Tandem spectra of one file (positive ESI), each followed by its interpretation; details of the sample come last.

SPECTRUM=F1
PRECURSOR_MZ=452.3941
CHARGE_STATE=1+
89.0612   0.067,
117.0927   0.016,
133.0869   0.096,
151.0917   0.019,
177.1121   0.053,
195.1214   0.019,
239.1492   0.142 C10H23O6+,
240.1500   0.033,
241.2473   0.017,
285.2806   0.034,
286.2816   0.023,
391.3362   0.021,
392.3458   0.017,
415.3454   0.019,
435.3676   1.000 C24H51O6+ (NH3 lost),
436.3716   0.272,
437.3713   0.073,
452.3971   0.151 precursor
//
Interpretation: The ion is C24H54NO6+. Another ion of the same compound would help confirm this. Retention time: 7.2 min.

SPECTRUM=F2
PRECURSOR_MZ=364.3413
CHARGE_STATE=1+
89.0571   0.042,
107.0711   0.069 C4H11O3+,
127.1461   0.042,
133.0856   0.126,
134.0910   0.024,
135.0990   0.060,
151.0949   0.384,
151.1288   0.040,
152.0999   0.121,
171.1209   0.041,
261.9926   0.028,
285.2618   0.024,
303.2242   0.029,
303.3088   0.032,
347.3153   1.000 C20H43O4+ (NH3 lost),
348.3197   0.221,
349.3147   0.056,
355.1884   0.026
//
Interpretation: The ion is C20H46NO4+. Another ion of the same compound would help confirm this. Retention time: 7.3 min.

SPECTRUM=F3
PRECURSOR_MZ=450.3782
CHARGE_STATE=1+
95.0845   0.021,
101.0604   0.022,
104.0450   0.018,
117.0897   0.031,
135.1251   0.020,
137.0974   0.019,
149.0860   0.033,
195.1176   0.032,
223.0500   0.027,
267.2717   0.043,
341.3029   0.477,
342.3060   0.052,
343.3118   0.041,
392.3445   0.023,
415.3416   1.000 C24H47O5+ (H2O + NH3 lost),
416.3448   0.196,
417.3405   0.023,
433.3519   0.030
//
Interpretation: The ion is C24H52NO6+. Another ion of the same compound would help confirm this. Retention time: 7.4 min.

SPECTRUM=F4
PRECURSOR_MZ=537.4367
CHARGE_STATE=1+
89.0606   0.248,
133.0849   0.344,
177.1123   0.301,
211.2374   0.053,
221.1342   0.132,
239.1503   0.062 C10H23O6+,
255.2673   0.061 C17H35O+,
283.2634   0.087 C18H35O2+,
299.0599   0.093,
299.2952   0.278 C19H39O2+,
327.2020   0.529 C14H31O8+,
328.2025   0.053,
343.3219   0.165 C21H43O3+,
355.0703   0.088,
356.0747   0.056,
371.1009   0.193,
535.3492   0.063,
537.4370   1.000 precursor
//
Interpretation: C29H61O8+; most likely C29H60O8 as [M+H]+. No structure assigned. Likely class: Organooxygen compounds. Retention time: 7.5 min.
Ranked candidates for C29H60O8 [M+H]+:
- CCCCCCCCCCCCCCCOCCOCCOCCOCCOCCOCCOCCO 29%
- none of these 71%

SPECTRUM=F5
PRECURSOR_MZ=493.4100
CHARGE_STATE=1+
89.0605   0.121,
97.1019   0.052 C7H13+,
133.0854   0.509,
134.0894   0.054,
177.1122   0.259,
195.1180   0.069,
211.2399   0.087,
221.1397   0.095,
222.1436   0.049,
239.1488   0.084 C10H23O6+,
255.2622   0.049,
283.1746   0.521 C12H27O7+,
284.1791   0.084,
299.2922   0.191,
343.3222   0.125 C21H43O3+,
344.3329   0.048,
449.3792   0.070,
493.4102   1.000 precursor
//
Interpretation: C27H57O7+; most likely C27H56O7 as [M+H]+. No structure assigned. Likely class: Organooxygen compounds. Retention time: 7.5 min.
Ranked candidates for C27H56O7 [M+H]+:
- CCCCCCCCCCCCCCCOCCOCCOCCOCCOCCOCCO 45%
- CC(C)CCCC(C)CCCC(C)CCOCCOCCOCCOCCOCCOCCO 4%
- none of these 51%

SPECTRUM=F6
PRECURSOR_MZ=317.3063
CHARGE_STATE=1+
85.1000   0.068,
89.0608   0.270,
97.0979   0.048,
99.1155   0.085,
107.0703   1.000 C4H11O3+,
113.1291   0.060,
141.1644   0.117 C10H21+,
155.1851   0.061,
240.1488   0.066,
269.1959   0.057
//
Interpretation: C19H41O3+; most likely C19H40O3 as [M+H]+. No structure assigned. Retention time: 7.6 min.
Ranked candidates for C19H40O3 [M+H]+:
- 2-(2-pentadecoxyethoxy)ethanol, CCCCCCCCCCCCCCCOCCOCCO 50%
- 2-[2-(3,7,11-trimethyldodecoxy)ethoxy]ethanol, CC(C)CCCC(C)CCCC(C)CCOCCOCCO 4%
- none of these 46%

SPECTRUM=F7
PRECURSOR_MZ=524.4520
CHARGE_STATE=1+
89.0603   0.036,
109.0650   0.030,
117.0916   0.049 C6H13O2+,
133.0887   0.140,
168.0341   0.030,
177.1163   0.138 C11H15NO+•,
195.1266   0.047,
221.1443   0.040,
283.1747   0.193 C12H27O7+,
311.2932   0.045,
313.3088   0.031,
357.3354   0.064,
507.4261   1.000 C28H59O7+ (NH3 lost),
508.3786   0.030,
508.4292   0.260,
509.4296   0.072,
522.3906   0.062,
524.4522   0.688
//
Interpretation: C28H62NO7+; most likely C28H58O7 as [M+NH4]+. No structure assigned. Likely class: Organooxygen compounds. Retention time: 7.8 min.
Ranked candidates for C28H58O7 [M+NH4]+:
- CCCCCCCCCCCCCCCCOCCOCCOCCOCCOCCOCCO 52%
- none of these 48%

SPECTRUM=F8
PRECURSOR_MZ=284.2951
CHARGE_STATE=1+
85.1015   1.000 C6H13+,
86.1067   0.061,
99.1171   0.463 C7H15+,
100.1200   0.041,
111.1155   0.031,
113.1325   0.344 C8H17+,
114.1343   0.025,
127.1483   0.284 C9H19+,
141.1652   0.300 C10H21+,
142.1674   0.098,
155.1786   0.304 C11H23+,
156.1873   0.029,
169.1954   0.208 C12H25+,
183.2079   0.055,
184.2104   0.027,
225.2572   0.194 C16H33+ (C2H5NO lost),
226.2598   0.029,
266.2773   0.040
//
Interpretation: The ion is C18H38NO+. Retention time: 7.9 min.

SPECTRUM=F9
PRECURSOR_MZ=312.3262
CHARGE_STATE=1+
85.1009   1.000 C6H13+,
86.1065   0.063,
99.1166   0.494 C7H15+,
100.1187   0.052,
113.1324   0.542 C8H17+,
127.1478   0.542 C9H19+,
128.1532   0.070,
141.1638   0.315 C10H21+,
142.1667   0.089,
155.1794   0.284 C11H23+,
156.1792   0.048,
169.1944   0.317 C12H25+,
183.2099   0.225 C13H27+,
197.2276   0.176 C14H29+,
198.2309   0.058,
211.2395   0.057,
253.2889   0.251 C18H37+ (C2H5NO lost),
254.2906   0.060
//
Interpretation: The ion is C20H42NO+. Retention time: 8.5 min.

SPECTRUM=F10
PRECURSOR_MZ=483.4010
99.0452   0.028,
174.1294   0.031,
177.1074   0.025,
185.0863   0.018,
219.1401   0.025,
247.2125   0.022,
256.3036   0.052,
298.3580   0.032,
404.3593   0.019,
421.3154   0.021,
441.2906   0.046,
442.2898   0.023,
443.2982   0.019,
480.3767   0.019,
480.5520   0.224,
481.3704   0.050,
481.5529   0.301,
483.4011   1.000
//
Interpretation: No annotation. Retention time: 8.6 min.

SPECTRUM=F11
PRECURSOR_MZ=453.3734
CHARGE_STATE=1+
95.0860   0.087 C7H11+,
137.1319   0.117 C10H17+,
138.1357   0.044,
173.1345   0.048,
175.1506   0.057,
179.1818   0.077,
187.1464   0.061,
189.1651   0.115 C14H21+,
191.1803   0.060 C14H23+,
201.1661   0.054,
203.1795   0.278 C15H23+,
215.1808   0.056 C16H23+,
243.2147   0.105,
255.2133   0.060,
263.1983   0.044,
393.3523   0.214 C29H45+ (C2H4O2 lost),
394.3587   0.046 C29H46+•,
453.3728   1.000 precursor
//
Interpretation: The ion is C31H49O2+. Likely class: Prenol lipids. Retention time: 8.8 min.

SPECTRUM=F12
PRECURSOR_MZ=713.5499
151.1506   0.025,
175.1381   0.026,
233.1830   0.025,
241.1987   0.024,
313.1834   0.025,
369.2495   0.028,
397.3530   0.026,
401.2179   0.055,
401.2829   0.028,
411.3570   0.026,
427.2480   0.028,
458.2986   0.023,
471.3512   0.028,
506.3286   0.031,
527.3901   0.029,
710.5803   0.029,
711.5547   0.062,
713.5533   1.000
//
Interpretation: Not annotated. Retention time: 9.3 min.

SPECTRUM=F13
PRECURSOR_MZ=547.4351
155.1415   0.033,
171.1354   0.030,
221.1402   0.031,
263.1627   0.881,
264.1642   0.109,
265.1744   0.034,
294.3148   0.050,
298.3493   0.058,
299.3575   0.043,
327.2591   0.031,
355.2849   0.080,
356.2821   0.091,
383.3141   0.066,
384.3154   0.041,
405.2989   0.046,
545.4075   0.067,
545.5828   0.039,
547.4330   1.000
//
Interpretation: No annotation. Retention time: 9.4 min.

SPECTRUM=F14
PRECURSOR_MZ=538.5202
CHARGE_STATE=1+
179.1161   0.034,
236.2299   0.060,
238.2523   0.039,
253.2807   0.063,
254.2475   0.034,
256.2698   0.044,
264.2669   1.000,
265.2706   0.125,
280.2571   0.035,
282.2787   0.126 C18H36NO+,
287.2083   0.032,
490.5137   0.037,
502.5213   0.061,
520.5103   0.365 C34H66NO2+ (H2O lost),
521.5131   0.335,
522.5203   0.041,
535.4398   0.050,
535.5969   0.114
//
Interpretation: Head-group and chain ions give ceramide: Cer 18:1;O2/16:0, C34H67NO3, [M+H]+. Retention time: 9.6 min.

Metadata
Source: Homo sapiens
Acquired on: maXis
Preparation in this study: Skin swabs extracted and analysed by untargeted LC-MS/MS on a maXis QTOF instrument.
Material: skin swab
Clinical group: psoriasis
Dataset: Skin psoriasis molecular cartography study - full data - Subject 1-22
